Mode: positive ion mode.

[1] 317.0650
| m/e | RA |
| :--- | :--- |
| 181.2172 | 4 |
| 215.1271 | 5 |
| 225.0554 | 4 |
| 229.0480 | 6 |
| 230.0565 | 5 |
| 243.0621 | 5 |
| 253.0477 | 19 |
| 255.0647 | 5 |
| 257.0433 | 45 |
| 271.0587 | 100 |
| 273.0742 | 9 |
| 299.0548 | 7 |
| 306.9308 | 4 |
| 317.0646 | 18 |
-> Ion formula C16H13O7+; adduct and structure open. Observed at 2512 s.

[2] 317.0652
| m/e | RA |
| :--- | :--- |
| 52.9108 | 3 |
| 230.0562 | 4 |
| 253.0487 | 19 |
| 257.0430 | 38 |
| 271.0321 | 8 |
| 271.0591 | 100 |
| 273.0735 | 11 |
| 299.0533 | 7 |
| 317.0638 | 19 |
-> Ion formula C16H13O7+; adduct and structure open. Observed at 2513 s.

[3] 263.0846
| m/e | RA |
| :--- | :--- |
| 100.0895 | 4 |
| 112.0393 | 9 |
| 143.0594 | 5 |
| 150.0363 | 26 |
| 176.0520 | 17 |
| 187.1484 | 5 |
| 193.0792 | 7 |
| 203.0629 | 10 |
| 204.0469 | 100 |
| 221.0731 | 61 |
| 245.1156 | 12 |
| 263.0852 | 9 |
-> Ion formula probably C13H15N2O2S+. Observed at 2513 s.

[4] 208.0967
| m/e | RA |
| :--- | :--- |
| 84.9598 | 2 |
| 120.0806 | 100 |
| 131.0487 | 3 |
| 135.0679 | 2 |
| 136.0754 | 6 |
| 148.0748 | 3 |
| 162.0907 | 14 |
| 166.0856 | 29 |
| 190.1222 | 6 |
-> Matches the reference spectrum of N-acetylphenylalanine. Formula C11H13NO3, ion [M+H]+, structure N(C(C)=O)C(Cc1ccccc1)C(=O)O. (Organic acids and derivatives > Carboxylic acids and derivatives). Observed at 2513 s.

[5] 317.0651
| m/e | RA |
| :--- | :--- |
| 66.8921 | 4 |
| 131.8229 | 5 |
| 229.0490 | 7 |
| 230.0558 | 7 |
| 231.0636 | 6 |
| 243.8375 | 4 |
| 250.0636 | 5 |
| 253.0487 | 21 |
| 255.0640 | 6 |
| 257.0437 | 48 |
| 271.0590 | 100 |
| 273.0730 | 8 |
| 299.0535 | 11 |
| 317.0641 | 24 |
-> Ion formula C16H13O7+; adduct and structure open. Observed at 2514 s.

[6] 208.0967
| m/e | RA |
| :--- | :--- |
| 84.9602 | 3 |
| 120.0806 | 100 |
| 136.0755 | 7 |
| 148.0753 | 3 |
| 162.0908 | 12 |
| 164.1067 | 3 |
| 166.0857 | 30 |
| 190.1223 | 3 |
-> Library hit: N-acetylphenylalanine; C11H13NO3; [M+H]+; c1cccc(CC(NC(C)=O)C(=O)O)c1. Compound class: Organic acids and derivatives / Carboxylic acids and derivatives. Observed at 2514 s.

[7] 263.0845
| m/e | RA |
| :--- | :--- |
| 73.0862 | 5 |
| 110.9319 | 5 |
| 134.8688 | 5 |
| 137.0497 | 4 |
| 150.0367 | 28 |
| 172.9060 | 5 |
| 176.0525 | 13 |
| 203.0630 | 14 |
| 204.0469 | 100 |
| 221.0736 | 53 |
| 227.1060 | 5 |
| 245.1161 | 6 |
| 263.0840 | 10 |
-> Ion formula probably C13H15N2O2S+. Observed at 2515 s.

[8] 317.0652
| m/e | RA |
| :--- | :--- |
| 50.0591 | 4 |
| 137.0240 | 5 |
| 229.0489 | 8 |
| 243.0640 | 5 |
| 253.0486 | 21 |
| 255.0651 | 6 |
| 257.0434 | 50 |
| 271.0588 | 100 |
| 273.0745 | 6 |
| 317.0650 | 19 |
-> Ion formula C16H13O7+; adduct and structure open. Observed at 2516 s.

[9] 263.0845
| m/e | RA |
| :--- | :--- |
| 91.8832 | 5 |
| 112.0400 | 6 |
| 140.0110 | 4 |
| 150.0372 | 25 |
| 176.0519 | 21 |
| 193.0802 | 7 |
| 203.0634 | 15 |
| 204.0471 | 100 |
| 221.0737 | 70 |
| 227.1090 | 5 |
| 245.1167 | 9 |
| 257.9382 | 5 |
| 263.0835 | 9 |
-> Ion formula probably C13H15N2O2S+. Observed at 2516 s.

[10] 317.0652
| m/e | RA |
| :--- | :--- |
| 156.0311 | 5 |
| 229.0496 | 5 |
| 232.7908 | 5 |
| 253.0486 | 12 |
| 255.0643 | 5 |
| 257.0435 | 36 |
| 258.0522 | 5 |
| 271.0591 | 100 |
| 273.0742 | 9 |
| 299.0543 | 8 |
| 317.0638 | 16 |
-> Ion formula C16H13O7+; adduct and structure open. Observed at 2517 s.

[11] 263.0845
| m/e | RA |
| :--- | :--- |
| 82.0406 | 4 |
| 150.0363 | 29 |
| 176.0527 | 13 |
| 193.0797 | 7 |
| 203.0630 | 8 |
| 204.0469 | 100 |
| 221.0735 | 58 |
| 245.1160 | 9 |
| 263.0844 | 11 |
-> Ion formula probably C13H15N2O2S+. Observed at 2517 s.

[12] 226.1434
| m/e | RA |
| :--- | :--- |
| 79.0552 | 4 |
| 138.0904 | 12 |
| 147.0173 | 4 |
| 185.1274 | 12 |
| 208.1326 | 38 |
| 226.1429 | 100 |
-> Likely formula C12H19NO3 ([M+H]+, ion C12H20NO3+). Observed at 2517 s.
Structure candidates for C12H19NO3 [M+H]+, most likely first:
- 1-(2-ethyl-2-hydroxybutyl)-3,4-dimethylpyrrole-2,5-dione, CCC(O)(CC)CN1C(=O)C(C)=C(C)C1=O (15%)
- CC12CCC(C(=O)N(CCO)C1=O)C2(C)C (3%)
- Macromerine, COc1ccc(C(O)CN(C)C)cc1OC (3%)
- other (79%)

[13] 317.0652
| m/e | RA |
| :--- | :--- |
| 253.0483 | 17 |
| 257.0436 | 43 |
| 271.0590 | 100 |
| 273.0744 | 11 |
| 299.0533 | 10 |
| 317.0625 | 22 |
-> Ion formula C16H13O7+; adduct and structure open. Observed at 2518 s.

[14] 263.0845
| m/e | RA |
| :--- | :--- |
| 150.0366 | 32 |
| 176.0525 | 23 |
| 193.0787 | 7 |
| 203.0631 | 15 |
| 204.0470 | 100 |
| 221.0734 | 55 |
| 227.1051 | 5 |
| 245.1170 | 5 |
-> Ion formula probably C13H15N2O2S+. Observed at 2519 s.

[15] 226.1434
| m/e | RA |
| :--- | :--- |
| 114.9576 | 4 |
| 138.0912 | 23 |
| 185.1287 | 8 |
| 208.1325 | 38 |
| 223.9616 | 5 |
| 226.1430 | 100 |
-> Likely formula C12H19NO3 ([M+H]+, ion C12H20NO3+). Observed at 2519 s.
Structure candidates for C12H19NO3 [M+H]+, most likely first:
- COCCn1cc(CC(C)C)c(C(=O)O)c1 (6%)
- CCCC(=O)C1C(=N)C(O)C(C)(C)CC1=O (in silico) (4%)
- other (90%)

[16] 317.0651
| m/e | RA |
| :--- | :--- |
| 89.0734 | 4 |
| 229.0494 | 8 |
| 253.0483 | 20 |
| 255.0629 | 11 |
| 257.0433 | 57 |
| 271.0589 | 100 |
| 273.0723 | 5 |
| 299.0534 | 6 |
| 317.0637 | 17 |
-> Ion formula C16H13O7+; adduct and structure open. Observed at 2520 s.

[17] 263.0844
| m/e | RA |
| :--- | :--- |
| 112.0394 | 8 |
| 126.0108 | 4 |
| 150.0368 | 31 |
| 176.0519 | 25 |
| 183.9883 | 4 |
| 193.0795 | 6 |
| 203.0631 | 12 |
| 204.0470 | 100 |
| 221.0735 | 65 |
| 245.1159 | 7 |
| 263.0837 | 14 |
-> Ion formula probably C13H15N2O2S+. Observed at 2520 s.

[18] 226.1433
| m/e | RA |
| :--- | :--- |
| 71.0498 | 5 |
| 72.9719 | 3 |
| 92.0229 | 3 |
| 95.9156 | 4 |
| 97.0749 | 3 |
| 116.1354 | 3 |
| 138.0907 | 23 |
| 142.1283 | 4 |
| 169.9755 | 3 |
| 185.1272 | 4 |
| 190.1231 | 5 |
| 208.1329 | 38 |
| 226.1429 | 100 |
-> Likely formula C12H19NO3 ([M+H]+, ion C12H20NO3+). Observed at 2520 s.

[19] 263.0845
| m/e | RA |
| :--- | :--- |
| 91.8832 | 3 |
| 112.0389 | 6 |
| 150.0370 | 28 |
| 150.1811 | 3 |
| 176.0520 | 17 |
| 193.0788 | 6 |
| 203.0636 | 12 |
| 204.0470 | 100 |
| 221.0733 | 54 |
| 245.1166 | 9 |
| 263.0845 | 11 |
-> Ion formula probably C13H15N2O2S+. Observed at 2521 s.

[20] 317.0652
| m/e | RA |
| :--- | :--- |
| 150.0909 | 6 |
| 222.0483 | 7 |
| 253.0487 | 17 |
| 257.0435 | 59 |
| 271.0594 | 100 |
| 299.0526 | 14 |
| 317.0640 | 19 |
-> Ion formula C16H13O7+; adduct and structure open. Observed at 2521 s.

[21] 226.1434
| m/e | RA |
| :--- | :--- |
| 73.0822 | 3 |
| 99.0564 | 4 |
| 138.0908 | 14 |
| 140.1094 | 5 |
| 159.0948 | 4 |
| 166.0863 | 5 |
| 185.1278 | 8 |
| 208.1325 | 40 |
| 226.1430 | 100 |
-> Likely formula C12H19NO3 ([M+H]+, ion C12H20NO3+). Observed at 2521 s.

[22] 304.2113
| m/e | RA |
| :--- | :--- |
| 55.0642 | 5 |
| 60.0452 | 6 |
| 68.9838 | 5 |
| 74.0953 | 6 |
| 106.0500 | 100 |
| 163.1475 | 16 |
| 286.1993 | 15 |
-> Likely formula C15H29NO5 ([M+H]+, ion C15H30NO5+). Observed at 2521 s.

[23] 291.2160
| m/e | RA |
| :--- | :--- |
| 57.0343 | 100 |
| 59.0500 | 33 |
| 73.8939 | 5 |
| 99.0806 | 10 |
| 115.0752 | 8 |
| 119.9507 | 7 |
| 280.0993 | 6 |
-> Likely formula C15H30O5 ([M+H]+, ion C15H31O5+). Class: Organooxygen compounds. Observed at 2522 s.
Structure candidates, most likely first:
- C=CCOCC(C)OCC(C)OCC(C)OCC(C)O as [M+H]+ (34%)
- 2-[2-[2-(2-prop-2-enoxypropoxy)propoxy]propoxy]propan-1-ol, C=CCOC(C)COC(C)COC(C)COC(C)CO as [M+H]+ (12%)
- PPG (5), CC(O)COC(C)COC(C)COC(C)COC(C)CO as [M+H-H2O]+ (7%)
- other (47%)

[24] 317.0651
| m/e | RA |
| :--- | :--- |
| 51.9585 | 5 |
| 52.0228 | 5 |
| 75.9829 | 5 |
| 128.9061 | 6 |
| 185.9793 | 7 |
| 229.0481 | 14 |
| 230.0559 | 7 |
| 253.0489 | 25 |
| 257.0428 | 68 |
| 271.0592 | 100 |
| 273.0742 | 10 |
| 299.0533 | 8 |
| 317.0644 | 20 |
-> Ion formula C16H13O7+; adduct and structure open. Observed at 2522 s.

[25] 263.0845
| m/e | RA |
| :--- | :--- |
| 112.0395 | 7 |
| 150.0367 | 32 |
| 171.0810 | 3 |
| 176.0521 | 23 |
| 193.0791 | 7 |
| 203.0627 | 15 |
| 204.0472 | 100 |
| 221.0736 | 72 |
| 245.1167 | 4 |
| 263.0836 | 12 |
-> Ion formula probably C13H15N2O2S+. Observed at 2522 s.

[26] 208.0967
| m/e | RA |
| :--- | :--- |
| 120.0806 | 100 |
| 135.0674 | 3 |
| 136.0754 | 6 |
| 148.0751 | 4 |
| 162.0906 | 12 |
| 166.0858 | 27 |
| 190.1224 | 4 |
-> C11H13NO3, seen as [M+H]+. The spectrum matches N-acetylphenylalanine, CC(=O)NC(Cc1ccccc1)C(=O)O (MSI level 2). Compound class: Carboxylic acids and derivatives. Observed at 2523 s.

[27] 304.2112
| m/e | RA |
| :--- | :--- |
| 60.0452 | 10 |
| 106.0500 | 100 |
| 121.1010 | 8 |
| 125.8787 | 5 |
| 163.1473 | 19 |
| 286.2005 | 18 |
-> Likely formula C15H29NO5 ([M+H]+, ion C15H30NO5+). Observed at 2523 s.

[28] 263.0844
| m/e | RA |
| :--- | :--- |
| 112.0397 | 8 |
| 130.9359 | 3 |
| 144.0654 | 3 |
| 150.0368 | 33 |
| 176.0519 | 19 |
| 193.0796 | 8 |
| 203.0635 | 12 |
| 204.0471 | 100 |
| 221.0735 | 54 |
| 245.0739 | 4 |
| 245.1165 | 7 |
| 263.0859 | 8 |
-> Ion formula probably C13H15N2O2S+. Observed at 2524 s.

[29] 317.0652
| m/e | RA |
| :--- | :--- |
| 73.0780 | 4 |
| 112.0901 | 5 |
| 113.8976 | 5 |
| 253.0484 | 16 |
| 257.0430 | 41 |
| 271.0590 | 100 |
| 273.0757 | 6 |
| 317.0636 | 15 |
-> Ion formula C16H13O7+; adduct and structure open. Observed at 2524 s.

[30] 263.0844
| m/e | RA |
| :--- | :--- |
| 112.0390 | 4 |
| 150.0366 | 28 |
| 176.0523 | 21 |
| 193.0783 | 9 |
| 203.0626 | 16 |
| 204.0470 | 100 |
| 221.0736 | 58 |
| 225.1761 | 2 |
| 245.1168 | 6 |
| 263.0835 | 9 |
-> Ion formula probably C13H15N2O2S+. Observed at 2525 s.

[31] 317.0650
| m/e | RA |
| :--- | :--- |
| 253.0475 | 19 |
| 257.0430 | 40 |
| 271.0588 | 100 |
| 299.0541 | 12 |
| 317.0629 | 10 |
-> Ion formula C16H13O7+; adduct and structure open. Observed at 2525 s.

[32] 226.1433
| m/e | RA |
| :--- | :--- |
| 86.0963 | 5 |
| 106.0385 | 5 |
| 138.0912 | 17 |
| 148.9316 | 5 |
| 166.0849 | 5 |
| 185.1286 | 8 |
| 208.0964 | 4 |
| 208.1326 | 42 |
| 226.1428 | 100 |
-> Likely formula C12H19NO3 ([M+H]+, ion C12H20NO3+). Observed at 2525 s.

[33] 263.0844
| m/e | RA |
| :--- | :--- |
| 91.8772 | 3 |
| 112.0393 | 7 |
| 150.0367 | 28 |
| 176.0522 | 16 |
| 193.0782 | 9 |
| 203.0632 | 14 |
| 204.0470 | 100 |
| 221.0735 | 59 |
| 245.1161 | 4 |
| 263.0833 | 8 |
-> Ion formula probably C13H15N2O2S+. Observed at 2526 s.

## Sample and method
Organism: Streptomyces coelicolor
Instrument: Diones UltiMate 3000
Preparation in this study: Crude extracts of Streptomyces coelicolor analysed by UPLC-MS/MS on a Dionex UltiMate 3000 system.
Project: Streptomyces data August 2019
